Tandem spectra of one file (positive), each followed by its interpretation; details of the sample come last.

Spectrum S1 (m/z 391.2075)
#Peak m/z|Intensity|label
105.0686|4|C8H9+
116.0702|11|C5H10NO2+
121.0645|6|C8H9O+
128.1059|7|C7H14NO+
164.1084|9|
170.0793|5|C8H12NO3+
198.1122|4|C10H16NO3+
212.1278|16|C11H18NO3+
216.1247|5|C10H18NO4+
229.1536|6|C11H21N2O3+
230.1384|100|C11H20NO4+
231.1413|14|
248.1502|6|C11H22NO5+
304.2380|13|
307.1652|24|C16H23N2O4+ (CH8O4 lost)
308.1687|5|
329.1486|4|
355.1860|29|C17H27N2O6+ (2 H2O lost)
373.1942|10|C17H29N2O7+ (H2O lost)
389.1716|7|
-> Likely formula C17H30N2O8 ([M+H]+, ion C17H31N2O8+). RT 1.3 min.
Chance of each structure for C17H30N2O8 [M+H]+: CC(C)CC(NCC(=O)C(O)C(O)C(O)CO)C(=O)N1CCCC1C(=O)O (in silico), p=0.17; CCC(C)C(NCC(=O)C(O)C(O)C(O)CO)C(=O)N1CCCC1C(=O)O (in silico), p=0.03; something else, p=0.80

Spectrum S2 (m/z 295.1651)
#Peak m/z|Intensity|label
91.0539|10|C7H7+
119.0486|15|C8H7O+
136.0751|100|C8H10NO+
137.0767|7|
-> [M+H]+ of C15H22N2O4: H-Tyr-Leu-OH, CC(C)CC(NC(=O)C(N)Cc1ccc(O)cc1)C(=O)O, or an isomer much like it. RT 2.2 min.
Chance of each structure for C15H22N2O4 [M+H]+: H-Tyr-Leu-OH, CC(C)CC(NC(=O)C(N)Cc1ccc(O)cc1)C(=O)O, p=0.41; H-Tyr-Ile-OH, CCC(C)C(NC(=O)C(N)Cc1ccc(O)cc1)C(=O)O, p=0.09; something else, p=0.50

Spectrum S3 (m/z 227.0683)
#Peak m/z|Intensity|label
115.0530|45|C9H7+
128.0605|45|
129.0665|23|
141.0679|19|C11H9+ (C3H2O3 lost)
142.0710|5|
143.0467|11|C10H7O+ (C4H4O2 lost)
143.0835|11|C11H11+ (C3O3 lost)
152.0605|82|
153.0681|100|C12H9+ (C2H2O3 lost)
154.0765|19|
155.0563|18|
155.0844|16|C12H11+ (C2O3 lost)
157.0601|6|
165.0685|7|C13H9+ (CH2O3 lost)
169.0587|11|
179.0544|5|
181.0614|55|
182.0671|7|
198.0961|7|
199.0735|7|C13H11O2+ (CO lost)
199.0964|6|
209.0682|5|
-> Ion formula C14H11O3+; adduct and structure open. RT 4.7 min.
Chance of each structure for C14H10O3 [M+H]+: Dithranol, O=C1c2c(O)cccc2Cc2cccc(O)c21, p=0.18; something else, p=0.82

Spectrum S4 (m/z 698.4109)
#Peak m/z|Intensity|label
171.1134|9|C8H15N2O2+
183.1494|32|C10H19N2O+
199.1078|8|C9H15N2O3+
211.1448|49|
212.1484|7|
215.1395|7|C10H19N2O3+
217.1187|64|
218.1218|7|
268.1660|23|
294.1820|19|
312.1926|100|
313.1950|19|
318.1671|45|
319.1697|8|
381.2512|8|
383.2300|16|
482.2989|30|
483.3031|10|
510.2945|7|
528.3044|64|
529.3077|18|
698.4111|8|precursor
-> Likely formula C32H55N7O10 ([M+H]+, ion C32H56N7O10+). RT 3.4 min.

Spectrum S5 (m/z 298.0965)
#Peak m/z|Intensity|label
136.0613|100|C5H6N5+
137.0637|6|
151.1212|19|C9H15N2+
164.0938|10|
237.1607|26|
238.1628|6|
239.1391|4|
-> Likely formula C11H15N5O3S ([M+H]+, ion C11H16N5O3S+). RT 1.1 min.
Chance of each structure for C11H15N5O3S [M+H]+: 5'-methylthioadenosine, CSCC1OC(n2cnc3c(N)ncnc32)C(O)C1O, p=0.26; CC1(n2cnc3c(N)ncnc32)OC(CO)C(O)C1S, p=0.03; something else, p=0.71

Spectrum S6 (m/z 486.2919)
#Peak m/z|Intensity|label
70.0657|34|C4H8N+
129.1015|47|C6H13N2O+
130.0499|16|C5H8NO3+
147.0754|27|C5H11N2O3+
169.1323|37|C9H17N2O+
183.1490|100|C10H19N2O+
184.1497|19|
197.1273|82|C10H17N2O2+
198.1300|15|
202.0539|22|
211.1423|66|C11H19N2O2+
212.1450|17|
217.1319|17|C13H17N2O+
244.1293|28|
268.1653|43|C13H22N3O3+
272.1525|19|C7H22N5O6+
290.1690|22|C12H24N3O5+
341.1860|18|C20H25N2O3+
369.2141|19|C17H29N4O5+
387.2218|96|C17H31N4O6+ (C5H9NO lost)
388.2287|19|
486.2883|36|precursor
-> Likely formula C22H39N5O7 ([M+H]+, ion C22H40N5O7+). Class: Polypeptides. RT 3.0 min.

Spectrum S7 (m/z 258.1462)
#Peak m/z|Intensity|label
107.0479|15|C7H7O+
112.0738|4|C6H10NO+
115.0532|7|C9H7+
117.0681|21|C9H9+
131.0478|11|C9H7O+
145.0629|28|C10H9O+
151.0976|8|
152.1038|5|
155.0585|19|
173.0578|100|C11H9O2+ (C5H11N lost)
174.0609|12|
258.1472|11|precursor
-> Ion formula C16H20NO2+; adduct and structure open. RT 5.3 min.

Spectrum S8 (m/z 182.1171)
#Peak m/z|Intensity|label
79.0546|8|C6H7+
91.0537|10|C7H7+ (C3H9NO2 lost)
93.0594|5|
94.0662|9|C6H8N+ (C4H8O2 lost)
95.0716|5|
106.0650|20|C7H8N+ (C3H8O2 lost)
107.0729|6|
108.0807|62|C7H10N+ (C3H6O2 lost)
119.0836|6|C9H11+ (CH5NO2 lost)
120.0805|56|C8H10N+ (C2H6O2 lost)
121.0882|71|
122.0941|6|
134.0962|13|C9H12N+ (CH4O2 lost)
135.1031|9|
136.1116|100|C9H14N+ (CH2O2 lost)
137.1132|7|
149.0825|12|
164.1064|57|C10H14NO+ (H2O lost)
165.1098|4|
-> Likely formula C10H15NO2 ([M+H]+, ion C10H16NO2+). RT 4.5 min.

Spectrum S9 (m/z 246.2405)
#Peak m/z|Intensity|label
70.0643|4|
88.0751|14|
102.0883|7|
106.0851|10|
120.0792|4|
145.0287|5|
175.0371|10|
228.2309|26|C14H30NO+ (H2O lost)
246.2394|100|precursor
-> Ion formula C14H32NO2+; adduct and structure open. RT 5.1 min.

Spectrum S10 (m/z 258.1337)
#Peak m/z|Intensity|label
112.0387|5|C5H6NO2+
143.0574|4|
144.0652|27|C6H10NO3+
156.0653|28|C7H10NO3+
170.0815|12|C8H12NO3+ (C4H8O2 lost)
212.1279|100|C11H18NO3+ (CH2O2 lost)
213.1306|10|
-> Likely formula C12H19NO5 ([M+H]+, ion C12H20NO5+). RT 3.2 min.
Chance of each structure for C12H19NO5 [M+H]+: COC(=O)C1CC(=O)N(C(CC(C)C)C(=O)O)C1, p=0.11; CCC(C)C(C(=O)O)N1CC(C(=O)OC)CC1=O, p=0.06; something else, p=0.83

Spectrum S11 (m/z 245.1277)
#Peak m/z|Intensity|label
185.1068|100|C12H13N2+ (C2H4O2 lost)
186.1098|10|
198.1119|12|
245.1276|13|precursor
-> Likely formula C14H16N2O2 ([M+H]+, ion C14H17N2O2+). RT 1.5 min.

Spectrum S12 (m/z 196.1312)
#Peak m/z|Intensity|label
91.0539|9|C7H7+
94.0640|70|C6H8N+
105.0686|15|C8H9+ (C3H9NO2 lost)
106.0646|17|C7H8N+ (C4H10O2 lost)
107.0734|16|
108.0794|31|C7H10N+ (C4H8O2 lost)
120.0790|18|C8H10N+ (C3H8O2 lost)
121.0856|11|
122.0943|16|C8H12N+ (C3H6O2 lost)
133.0986|8|
134.0952|22|C9H12N+ (C2H6O2 lost)
135.0661|14|
135.1027|35|
136.0736|12|C8H10NO+ (C3H8O lost)
136.1083|8|
140.0684|68|C7H10NO2+ (C4H8 lost)
148.1104|7|C10H14N+ (CH4O2 lost)
150.1259|100|C10H16N+ (CH2O2 lost)
151.1290|8|
153.0771|15|
163.0973|14|
178.1206|51|C11H16NO+ (H2O lost)
-> Ion formula C11H18NO2+; adduct and structure open. RT 5.3 min.

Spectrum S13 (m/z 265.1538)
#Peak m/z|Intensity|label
89.0381|4|C7H5+
117.0330|28|C8H5O+
120.0803|17|C8H10N+
145.0282|100|C9H5O2+
146.0320|9|
149.0597|23|C9H9O2+ (piece *C=Cc1ccc(O)c(OC)c1)
177.0540|94|C10H9O3+ feruloyl acylium
178.0583|10|
-> Best structure, with high confidence: Feruloylputrescine, COc1cc(C=CC(=O)NCCCCN)ccc1O (C14H20N2O3, [M+H]+). RT 2.1 min.
Chance of each structure for C14H20N2O3 [M+H]+: Feruloylputrescine, COc1cc(C=CC(=O)NCCCCN)ccc1O, p=0.96; something else, p=0.04

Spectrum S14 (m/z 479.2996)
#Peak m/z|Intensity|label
86.0974|5|C5H12N+
110.0713|47|C5H8N3+
129.1013|8|C6H13N2O+
136.0751|5|C8H10NO+
138.0661|8|C6H8N3O+
178.1343|34|C10H16N3+
179.1372|4|
206.1290|7|C11H16N3O+
223.1558|100|
224.1592|15|
229.1551|28|
230.1579|5|
251.1504|50|
252.1527|10|
477.2327|28|
-> Likely formula C23H38N6O5 ([M+H]+, ion C23H39N6O5+). Class: Polypeptides. RT 3.4 min.
Chance of each structure for C23H38N6O5 [M+H]+: CC(C)CC(NC(=O)C1CCCN1C(=O)C(CC(C)C)NC(=O)C(N)Cc1cnc[nH]1)C(=O)O (in silico), p=0.11; something else, p=0.89

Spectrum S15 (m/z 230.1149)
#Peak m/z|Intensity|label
91.0537|5|C7H7+
105.0666|6|
115.0527|8|C9H7+
128.0591|10|
129.0666|31|
130.0716|5|
141.0685|13|C11H9+ (C3H7NO2 lost)
143.0724|14|
155.0822|5|
156.0793|100|C11H10N+ (C3H6O2 lost)
157.0805|10|
183.1015|4|
184.0730|14|C12H10NO+ (C2H6O lost)
184.1094|46|C13H14N+ (CH2O2 lost)
185.1132|8|
212.1040|67|C14H14NO+ (H2O lost)
213.1102|6|
-> Likely formula C14H15NO2 ([M+H]+, ion C14H16NO2+). RT 5.3 min.

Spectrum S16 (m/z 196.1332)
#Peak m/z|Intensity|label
91.0541|12|C7H7+
92.0501|8|C6H6N+
94.0652|93|C6H8N+
105.0696|15|C8H9+ (C3H9NO2 lost)
106.0654|19|C7H8N+ (C4H10O2 lost)
107.0733|17|
108.0809|40|C7H10N+ (C4H8O2 lost)
120.0811|24|C8H10N+ (C3H8O2 lost)
121.0882|16|
122.0963|18|C8H12N+ (C3H6O2 lost)
133.1002|10|C10H13+ (CH5NO2 lost)
134.0960|24|C9H12N+ (C2H6O2 lost)
135.0677|17|
135.1036|41|
136.0749|15|C8H10NO+ (C3H8O lost)
140.0705|72|C7H10NO2+ (C4H8 lost)
150.1275|100|C10H16N+ (CH2O2 lost)
151.1295|9|
153.0779|14|
163.0988|13|
165.1092|16|
178.1229|47|C11H16NO+ (H2O lost)
-> Ion formula C11H18NO2+; adduct and structure open. RT 3.3 min.

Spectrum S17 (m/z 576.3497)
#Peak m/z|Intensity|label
110.0709|35|C5H8N3+
116.0702|14|C5H10NO2+
138.0650|8|C6H8N3O+
178.1334|18|C10H16N3+
183.1486|63|C10H19N2O+
184.1517|8|
206.1280|5|C11H16N3O+
211.1432|70|C11H19N2O2+
212.1465|10|
223.1545|100|
224.1574|14|
229.1539|11|C11H21N2O3+
251.1494|82|
252.1519|13|
326.2068|40|
327.2091|7|
439.2915|6|
461.2865|13|
462.2893|4|
576.3498|22|precursor
-> Likely formula C28H45N7O6 ([M+H]+, ion C28H46N7O6+). RT 3.7 min.
Chance of each structure for C28H45N7O6 [M+H]+: CC(C)CC(NC(=O)C1CCCN1C(=O)C(CC(C)C)NC(=O)C(N)Cc1cnc[nH]1)C(=O)N1CCCC1C(=O)O, p=0.30; CC(C)CC(N)C(=O)NC(Cc1cnc[nH]1)C(=O)N1CCCC1C(=O)NC(CC(C)C)C(=O)N1CCCC1C(=O)O (in silico), p=0.04; something else, p=0.66

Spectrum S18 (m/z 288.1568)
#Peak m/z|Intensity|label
115.0531|10|C9H7+
137.0583|38|C8H9O2+
143.0475|17|C10H7O+
152.1044|5|
160.0497|10|
161.0570|7|
171.0421|17|C11H7O2+
175.0733|10|C11H11O2+
188.0446|10|
203.0679|100|C12H11O3+ (C5H11N lost)
204.0719|10|
288.1573|11|precursor
-> Ion formula C17H22NO3+; adduct and structure open. RT 5.3 min.

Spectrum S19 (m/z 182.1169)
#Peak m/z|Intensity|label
91.0543|10|C7H7+ (C3H9NO2 lost)
93.0688|5|C7H9+ (C3H7NO2 lost)
94.0634|7|C6H8N+ (C4H8O2 lost)
95.0742|7|
103.0541|31|C8H7+ (C2H9NO2 lost)
105.0342|15|C7H5O+ (C3H11NO lost)
106.0365|6|
106.0642|16|C7H8N+ (C3H8O2 lost)
108.0793|30|C7H10N+ (C3H6O2 lost)
119.0839|5|C9H11+ (CH5NO2 lost)
120.0802|100|C8H10N+ (C2H6O2 lost)
121.0623|7|
121.0863|62|
122.0935|5|
134.0952|14|C9H12N+ (CH4O2 lost)
135.1037|8|
136.0804|5|
136.1111|71|C9H14N+ (CH2O2 lost)
137.0649|5|
137.1183|5|
149.0836|7|
164.1060|43|C10H14NO+ (H2O lost)
-> Likely formula C10H15NO2 ([M+H]+, ion C10H16NO2+). RT 1.5 min.

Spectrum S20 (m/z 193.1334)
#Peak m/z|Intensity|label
108.0805|5|C7H10N+ (C4H7NO lost)
120.0810|9|C8H10N+ (C3H7NO lost)
134.0960|5|C9H12N+ (C2H5NO lost)
136.0765|5|C8H10NO+ (C3H7N lost)
136.1118|15|C9H14N+ (C2H3NO lost)
148.0755|5|C9H10NO+ (C2H7N lost)
148.1120|10|C10H14N+ (CH3NO lost)
150.0912|37|C9H12NO+ (C2H5N lost)
151.1236|5|C9H15N2+ (C2H2O lost)
164.1068|100|C10H14NO+ (CH3N lost)
165.1093|10|
176.1069|16|C11H14NO+ (NH3 lost)
193.1335|16|precursor
-> Likely formula C11H16N2O ([M+H]+, ion C11H17N2O+). RT 3.2 min.

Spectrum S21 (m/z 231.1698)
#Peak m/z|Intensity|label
70.0655|20|C4H8N+
72.0813|70|C4H10N+
86.0965|39|C5H12N+
116.0705|100|C5H10NO2+
117.0721|5|
132.1039|5|
-> Likely formula C11H22N2O3 ([M+H]+, ion C11H23N2O3+). Class: Carboxylic acids and derivatives. RT 1.3 min.

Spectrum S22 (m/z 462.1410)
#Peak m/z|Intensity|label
117.0346|4|C8H5O+
124.0391|31|C6H6NO2+
129.1015|5|
145.0283|31|C9H5O2+
177.0547|100|C10H9O3+
178.0585|10|
321.0965|5|C16H17O7+
-> Likely formula C22H23NO10 ([M+H]+, ion C22H24NO10+). Class: Cinnamic acids and derivatives. RT 3.3 min.
Chance of each structure for C22H23NO10 [M+H]+: COc1cc(C=CC(=O)OCC2OC(OC(=O)c3cccnc3)C(O)C(O)C2O)ccc1O (in silico), p=0.10; COc1cc(C=CC(=O)OCC2OC([n+]3cccc(C(=O)[O-])c3)C(O)C(O)C2O)ccc1O (in silico), p=0.06; something else, p=0.84

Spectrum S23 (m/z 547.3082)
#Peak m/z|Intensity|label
84.0443|5|C4H6NO+
101.0716|34|C4H9N2O+
120.0661|14|C4H10NO3+
173.1274|100|C8H17N2O2+
174.1336|8|
182.1271|14|C9H16N3O+
183.1131|30|C9H15N2O2+
200.1380|35|C9H18N3O2+
201.1237|41|C9H17N2O3+
210.1243|9|
211.1080|6|C10H15N2O3+
228.1353|25|
230.1140|8|
311.1703|4|
312.1573|10|C14H22N3O5+
329.1804|78|
330.1820|18|
339.1537|11|
347.1923|12|C14H27N4O6+
355.1949|6|
428.2492|12|C19H34N5O6+
429.2613|6|
-> Likely formula C23H42N6O9 ([M+H]+, ion C23H43N6O9+). RT 1.3 min.
Chance of each structure for C23H42N6O9 [M+H]+: CC(C)C(NC(=O)C(CCC(N)=O)NC(=O)C(NC(=O)C(N)C(C)O)C(C)C)C(=O)NC(C(=O)O)C(C)O (in silico), p=0.18; something else, p=0.82

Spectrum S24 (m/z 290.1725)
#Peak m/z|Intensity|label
122.0337|7|
131.0871|4|
137.0576|100|C8H9O2+
138.0908|15|C8H12NO+
139.0927|5|
154.1218|5|C9H16NO+
244.1112|5|
290.1702|20|
-> Ion formula C17H24NO3+; adduct and structure open. Class: Phenols. RT 5.2 min.

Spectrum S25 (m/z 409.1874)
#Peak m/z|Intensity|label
144.0787|5|C10H10N+
146.0591|24|C9H8NO+
159.0922|6|C10H11N2+
188.0700|100|C11H10NO2+
189.0734|12|
205.0961|23|C11H13N2O2+
-> Ion formula C22H25N4O4+; adduct and structure open. Class: Indoles and derivatives. RT 1.0 min.
Chance of each structure for C11H12N2O2 [2M+H]+: Tryptophan, NC(Cc1c[nH]c2ccccc12)C(=O)O, p=0.30; something else, p=0.70

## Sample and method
Source given for the study: food metagenome
Mass spectrometer: maXis
Extract: ethanol
Method: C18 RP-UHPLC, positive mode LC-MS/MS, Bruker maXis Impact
Material: White_potato_from_fresh_mashed_made_with_milk
Food description: potato puree
Dataset: GFOP - Food - Plate22 grain complex
Tags: Global FoodOmics, GFOP, grain, complex, metabolome, microbiome
MassIVE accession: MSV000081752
